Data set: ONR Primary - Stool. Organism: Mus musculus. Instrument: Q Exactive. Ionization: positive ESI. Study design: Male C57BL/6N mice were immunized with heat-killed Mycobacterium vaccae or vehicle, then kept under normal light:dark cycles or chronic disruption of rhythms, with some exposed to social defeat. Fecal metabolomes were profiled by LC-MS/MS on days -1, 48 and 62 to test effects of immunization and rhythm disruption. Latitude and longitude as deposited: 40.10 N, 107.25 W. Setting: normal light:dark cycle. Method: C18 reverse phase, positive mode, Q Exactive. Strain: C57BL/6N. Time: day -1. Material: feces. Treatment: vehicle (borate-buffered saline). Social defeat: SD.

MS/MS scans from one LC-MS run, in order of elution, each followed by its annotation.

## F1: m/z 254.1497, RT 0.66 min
[195.1127,100] <C10H15N2O2+ (C2H5NO lost)>
[254.1508,37] <C12H20N3O3+ (precursor)>
[140.0341,13] <C6H6NO3+>
[212.1395,10] <C10H18N3O2+ (C2H2O lost)>
[70.0656,10] <C4H8N+>
[84.0809,6] <C5H10N+>
[194.1292,6] <C10H16N3O+ (C2H4O2 lost)>
[167.1186,6] <C9H15N2O+ (C3H5NO2 lost)>
[125.0705,5] <C6H9N2O+>
[236.0906,4]
[178.0841,3]
[194.9029,3]
[194.0807,3]
[87.0443,3]
[72.0811,3]
[166.0871,2]
Call: Ion C12H20N3O3+, likely [M+H]+ of C12H19N3O3; structure open. Likely class: Carboxylic acids and derivatives.
Chance of each structure for C12H19N3O3 [M+H]+: CC(=O)NCCCC1NC(=O)C2CCCN2C1=O (in silico), p=22%; not listed, p=78%

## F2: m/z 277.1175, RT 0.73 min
[277.1180,100] <C14H17N2O4+ (precursor)>
[231.1132,31] <C13H15N2O2+ (CH2O2 lost)>
[185.1071,16] <C12H13N2+ (C2H4O4 lost)>
[118.0864,10] <C5H12NO2+>
[100.0755,10] <C5H10NO+>
[84.0812,8] <C5H10N+>
[223.0371,7]
Call: Ion C14H17N2O4+, likely [M+H]+ of C14H16N2O4; structure open.

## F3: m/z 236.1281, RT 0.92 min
[190.1227,100] <C12H16NO+ (CH2O2 lost)>
[119.0730,19] <C8H9N+•>
[236.1285,19] <C13H18NO3+ (precursor)>
[120.0812,11] <C8H10N+>
[172.1119,9] <C12H14N+ (CH2O2 + H2O lost)>
[220.1325,9]
[166.0862,8] <C9H12NO2+ (C4H6O lost)>
[91.0542,6] <C7H7+>
[149.0599,4]
[87.0680,3]
[72.0810,2]
[107.0494,2]
[70.0652,2]
[131.0861,2]
Call: Ion C13H18NO3+, likely [M+H]+ of C13H17NO3; structure open. Likely class: Carboxylic acids and derivatives.
Chance of each structure for C13H17NO3 [M+H]+: CC(=O)C(C)NC(Cc1ccccc1)C(=O)O (in silico), p=19%; not listed, p=81%

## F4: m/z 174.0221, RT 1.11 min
[128.0165,100] <C5H6NOS+ (CH2O2 lost)>
[86.0059,90] <C3H4NS+ (C3H4O3 lost)>
[174.0220,41] <C6H8NO3S+ (precursor)>
[132.0112,39] <C4H6NO2S+ (C2H2O lost)>
[71.0494,32] <C4H7O+>
[108.9967,8]
[86.8663,7]
[73.0509,6]
Call: Ion C6H8NO3S+, likely [M+H]+ of C6H7NO3S; structure open.
Chance of each structure for C6H7NO3S [M+H]+: CC(=O)C1=NC(C(=O)O)CS1 (in silico), p=21%; 7-oxo-4-thia-1-azabicyclo[3.2.0]heptane-2-carboxylic acid, O=C(O)C1CSC2CC(=O)N21, p=7%; not listed, p=72%

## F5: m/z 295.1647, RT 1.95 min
[136.0759,100] <C8H10NO+>
[295.1638,48] <C15H23N2O4+ (precursor)>
[84.0808,8] <C5H10N+>
[119.0497,6] <C8H7O+>
[121.0648,5] <C8H9O+>
[123.9986,5]
[123.9894,5]
[206.1163,5]
[63.0787,4]
[75.0823,4]
Call: H-Tyr-Leu-OH, CC(C)CC(NC(=O)C(N)Cc1ccc(O)cc1)C(=O)O or a close isomer (C15H22N2O4, [M+H]+). Likely class: Carboxylic acids and derivatives.
Chance of each structure for C15H22N2O4 [M+H]+: H-Tyr-Leu-OH, CC(C)CC(NC(=O)C(N)Cc1ccc(O)cc1)C(=O)O, p=39%; H-Tyr-Ile-OH, CCC(C)C(NC(=O)C(N)Cc1ccc(O)cc1)C(=O)O, p=9%; not listed, p=52%

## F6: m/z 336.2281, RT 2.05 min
[206.1176,100] <C12H16NO2+>
[336.2285,64] <C18H30N3O3+ (precursor)>
[234.1238,16] <C12H16N3O2+>
[107.0492,12] <C7H7O+>
[114.0916,8] <C6H12NO+>
[319.2023,4]
[276.1347,3]
[207.1210,3]
[149.0603,2]
[318.3470,2]
[72.0810,2]
[84.0810,2]
[259.1205,2]
[191.9766,2]
[168.0723,2]
[128.0286,2]
[111.9544,1]
[70.0654,1]
Call: Ion C18H30N3O3+, likely [M+H]+ of C18H29N3O3; structure open. Likely class: Phenols.
Chance of each structure for C18H29N3O3 [M+H]+: CC(=O)NCCCCNCCCNC(=O)CCc1ccc(O)cc1 (in silico), p=22%; not listed, p=78%

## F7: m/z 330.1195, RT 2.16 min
[132.0443,100] <C8H6NO+>
[330.1194,65] <C15H16N5O4+ (precursor)>
[244.1080,36] <C13H14N3O2+ (C2H2N2O2 lost)>
[137.0471,17] <C7H7NO2+•>
[216.1136,5] <C12H14N3O+>
[313.0927,4]
[120.0443,3]
[133.0475,2]
[245.1108,2]
[70.0654,2]
[194.0559,1]
[120.0804,1]
[112.0632,1]
[83.0605,1]
Call: The ion is best explained as C15H16N5O4+.

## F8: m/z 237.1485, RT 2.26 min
[237.1475,100] <C14H21O3+ (precursor)>
[121.0647,91] <C8H9O+>
[135.0804,44] <C9H11O+>
[163.0753,31] <C10H11O2+ (C4H10O lost)>
[79.0543,22] <C6H7+>
[93.0700,20] <C7H9+>
[117.0700,18] <C9H9+>
[125.0600,18] <C7H9O2+>
[107.0492,17] <C7H7O+>
[107.0857,15] <C8H11+>
[201.1272,15] <C14H17O+ (2 H2O lost)>
[149.0592,10] <C9H9O2+ (C5H12O lost)>
[219.1376,9] <C14H19O2+ (H2O lost)>
[91.0542,8] <C7H7+>
[84.0808,8]
[191.1431,7] <C13H19O+ (CH2O2 lost)>
[159.1170,7] <C12H15+ (C2H6O3 lost)>
[173.1325,7] <C13H17+ (CH2O2 + H2O lost)>
Call: Ion formula C14H21O3+; adduct and structure open.

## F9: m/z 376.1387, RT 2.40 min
[295.0965,100] <C18H15O4+ (CH7NO3 lost)>
[330.1328,64] <C18H20NO5+ (CH2O2 lost)>
[313.1031,44]
[312.1233,38] <C18H18NO4+ (CH2O2 + H2O lost)>
[253.0867,33] <C16H13O3+>
[297.1111,32] <C18H17O4+ (CH5NO3 lost)>
[255.1021,28] <C16H15O3+>
[376.1433,19] <C19H22NO7+ (precursor)>
[114.0663,13]
[359.1112,13] <C19H19O7+ (NH3 lost)>
[70.0654,12] <C4H8N+>
[84.0810,11] <C5H10N+>
[299.0924,10] <C17H15O5+ (C2H7NO2 lost)>
[235.0763,9] <C16H11O2+>
[266.3256,7]
[91.9134,6]
[206.8130,6]
[139.1311,6]
Call: Ion formula C19H22NO7+; adduct and structure open.

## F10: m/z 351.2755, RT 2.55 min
[351.2754,100] <C19H35N4O2+ (precursor)>
[112.1122,88] <C7H14N+>
[129.1386,53] <C7H17N2+>
[206.1175,37] <C12H16NO2+>
[277.1910,22] <C16H25N2O2+ (C3H10N2 lost)>
[84.0810,18] <C5H10N+>
[58.0655,6] <C3H8N+>
[203.2234,5]
[194.0809,5]
[72.0811,5] <C4H10N+>
[107.0493,3]
[239.1372,3]
[305.1961,2]
[334.2486,2]
[166.0863,2]
[148.0757,2]
[149.0599,2] <C9H9O2+>
[130.0653,2]
Call: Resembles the [M+H-H2O]+ spectrum of FA 8:2;O amide of spermine (m/z 323.2805); the precursor differs by +CO. That gives C19H35N4O2+. The formula is firmer than the structure.

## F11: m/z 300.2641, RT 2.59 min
[300.2641,100] <C16H34N3O2+ (precursor)>
[142.1225,77] <C8H16NO+>
[128.1070,60] <C7H14NO+>
[72.0810,5] <C4H10N+>
[84.0808,5] <C5H10N+>
[70.0654,4] <C4H8N+>
[86.0964,4] <C5H12N+>
[156.1380,4] <C9H18NO+>
[225.9673,3]
Call: Ion formula C16H34N3O2+; adduct and structure open.

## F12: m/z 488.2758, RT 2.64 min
[72.0811,100] <C4H10N+>
[236.1283,78] <C13H18NO3+>
[222.1125,78] <C12H16NO3+>
[488.2765,60] <C26H38N3O6+ (precursor)>
[137.0597,26] <C8H9O2+>
[221.1277,17] <C12H17N2O2+>
[235.1440,16] <C13H19N2O2+>
[123.0442,11] <C7H7O2+>
[165.0546,10] <C9H9O3+>
[112.1121,9] <C7H14N+>
[400.1766,5] <C22H26NO6+ (C4H12N2 lost)>
[179.0702,5] <C10H11O3+>
[84.0810,5] <C5H10N+>
[70.0655,4] <C4H8N+>
[306.2157,4]
[324.2310,4]
[307.2006,4]
[471.2498,4]
Call: Ion formula C26H38N3O6+; adduct and structure open. Likely class: Phenols.

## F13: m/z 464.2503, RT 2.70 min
[86.0965,100] <C5H12N+>
[131.1180,32] <C6H15N2O+>
[242.1503,29] <C11H20N3O3+>
[225.1240,9] <C11H17N2O3+>
[120.0813,6] <C8H10N+>
[333.1538,6]
[166.0861,5] <C9H12NO2+>
[464.2495,5] <C22H34N5O6+ (precursor)>
[70.0655,4] <C4H8N+>
[93.0117,4]
[132.1656,3]
Call: Ion C22H34N5O6+, likely [M+H]+ of C22H33N5O6; structure open.
Chance of each structure for C22H33N5O6 [M+H]+: CC(C)CC(N)C(=O)NC(CCC(N)=O)C(=O)NCC(=O)NC(Cc1ccccc1)C(=O)O (in silico), p=13%; CCC(C)C(N)C(=O)NC(CCC(N)=O)C(=O)NCC(=O)NC(Cc1ccccc1)C(=O)O (in silico), p=4%; not listed, p=83%

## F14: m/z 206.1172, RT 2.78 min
[206.1178,100] <C12H16NO2+ (precursor)>
[107.0492,55] <C7H7O+ (C5H9NO lost)>
[149.0598,12] <C9H9O2+ (C3H7N lost)>
[100.0757,6] <C5H10NO+>
[178.0864,2] <C10H12NO2+ (C2H4 lost)>
[58.0656,2]
[121.0643,1]
[108.0523,1]
[98.0840,1]
[148.0762,1]
Call: Ion formula C12H16NO2+; adduct and structure open.

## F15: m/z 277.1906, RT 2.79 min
[206.1177,100] <C12H16NO2+ (C4H9N lost)>
[277.1900,47] <C16H25N2O2+ (precursor)>
[72.0810,37] <C4H10N+>
[205.1337,15] <C12H17N2O+ (C4H8O lost)>
[107.0494,11] <C7H7O+>
[149.0598,6] <C9H9O2+>
[207.1207,3]
[120.0809,2]
[84.0808,2]
[70.0653,2]
[112.1122,2]
[260.1659,2]
[120.0892,1]
Call: Best ion formula, uncertain: C16H25N2O2+.

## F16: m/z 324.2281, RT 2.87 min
[236.1280,100] <C13H18NO3+ (C4H12N2 lost)>
[72.0810,57] <C4H10N+>
[307.2016,40] <C17H27N2O3+ (NH3 lost)>
[324.2259,38] <C17H30N3O3+ (precursor)>
[137.0599,27] <C8H9O2+>
[253.1546,8] <C13H21N2O3+ (C4H9N lost)>
[237.1316,6]
[264.0697,5]
[179.0710,5] <C10H11O3+>
[86.0965,5] <C5H12N+>
[88.1173,5]
[183.0302,4]
[129.9794,4]
[138.9356,4]
[84.0808,4]
[120.0809,4]
[59.0146,4]
[53.9786,3]
Call: Ion C17H30N3O3+, likely [M+H]+ of C17H29N3O3; structure open. Likely class: Phenols.
Chance of each structure for C17H29N3O3 [M+H]+: COc1cc(CCC(=O)NCCCNCCCCN)ccc1O (in silico), p=19%; COc1cc(CCC(=O)NCCCCNCCCN)ccc1O (in silico), p=3%; not listed, p=78%

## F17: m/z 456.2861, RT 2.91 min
[72.0811,100] <C4H10N+>
[456.2862,73] <C26H38N3O4+ (precursor)>
[220.1334,52] <C13H18NO2+>
[291.2065,30] <C17H27N2O2+>
[206.1180,30] <C12H16NO2+>
[86.0965,28] <C5H12N+>
[107.0492,27] <C7H7O+>
[126.1274,13] <C8H16N+>
[84.0810,13] <C5H10N+>
[70.0655,11] <C4H8N+>
[91.9116,9]
[439.2585,9] <C26H35N2O4+ (NH3 lost)>
[308.2296,9]
[149.0600,8] <C9H9O2+>
[85.9037,7]
[169.9644,7]
Call: Ion formula C26H38N3O4+; adduct and structure open. Likely class: Phenols.

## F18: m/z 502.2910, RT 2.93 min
[236.1281,100] <C13H18NO3+>
[72.0811,55] <C4H10N+>
[502.2914,39] <C27H40N3O6+ (precursor)>
[137.0597,26] <C8H9O2+>
[235.1441,18] <C13H19N2O2+>
[307.2005,9] <C17H27N2O3+>
[306.2172,9] <C17H28N3O2+>
[179.0701,8] <C10H11O3+>
[250.1439,7] <C14H20NO3+>
[324.2280,6] <C17H30N3O3+>
[237.1315,5]
[112.1122,5] <C7H14N+>
[100.0757,5] <C5H10NO+>
[253.1545,4]
[485.2651,3]
[178.0862,1]
[431.2198,1]
Call: Ion C27H40N3O6+, likely [M+H]+ of C27H39N3O6; structure open. Likely class: Phenols.
Chance of each structure for C27H39N3O6 [M+H]+: COc1cc(CCC(=O)NCCCCNCCCNC(=O)CCc2ccc(O)c(OC)c2)ccc1O (in silico), p=16%; COc1ccc(CCC(=O)NCCCCNCCCNC(=O)CCc2ccc(OC)c(O)c2)cc1O (in silico), p=3%; not listed, p=81%

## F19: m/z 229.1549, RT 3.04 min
[212.1283,100] <C11H18NO3+ (NH3 lost)>
[125.0961,69] <C8H13O+>
[55.0184,21] <C3H3O+>
[183.1496,16] <C10H19N2O+ (CH2O2 lost)>
[229.1562,14] <C11H21N2O3+ (precursor)>
[166.1229,14] <C10H16NO+ (CH5NO2 lost)>
[70.0654,13] <C4H8N+>
[55.0548,9] <C4H7+>
[59.0608,8] <C2H7N2+>
[97.1013,8] <C7H13+>
[183.1169,6]
[96.0444,6] <C5H6NO+>
[201.1272,6]
[210.1497,3]
[211.1456,3]
[88.0394,2]
[79.0545,2]
[155.0863,2]
Call: Ion formula C11H21N2O3+; adduct and structure open. Likely class: Carboxylic acids and derivatives. Possibly formed in the source.

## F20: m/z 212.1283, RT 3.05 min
[212.1282,100] <C11H18NO3+ (precursor)>
[166.1228,29] <C10H16NO+ (CH2O2 lost)>
[96.0444,23] <C5H6NO+>
[70.0654,17] <C4H8N+>
[86.0965,11] <C5H12N+>
[142.0499,10] <C6H8NO3+ (C5H10 lost)>
[72.0811,4] <C4H10N+>
[124.1119,3] <C8H14N+ (C3H4O3 lost)>
[79.0545,3] <C6H7+>
[55.0183,3] <C3H3O+>
[125.0959,3] <C8H13O+ (C3H5NO2 lost)>
[152.0706,2] <C8H10NO2+ (C3H8O lost)>
[91.9122,2]
[116.0707,2] <C5H10NO2+ (C6H8O lost)>
[81.0343,2] <C5H5O+>
[138.1277,2] <C9H16N+ (C2H2O3 lost)>
[96.0801,2] <C6H10N+>
[65.0308,2]
Call: Ion formula C11H18NO3+; adduct and structure open. Likely class: Carboxylic acids and derivatives.
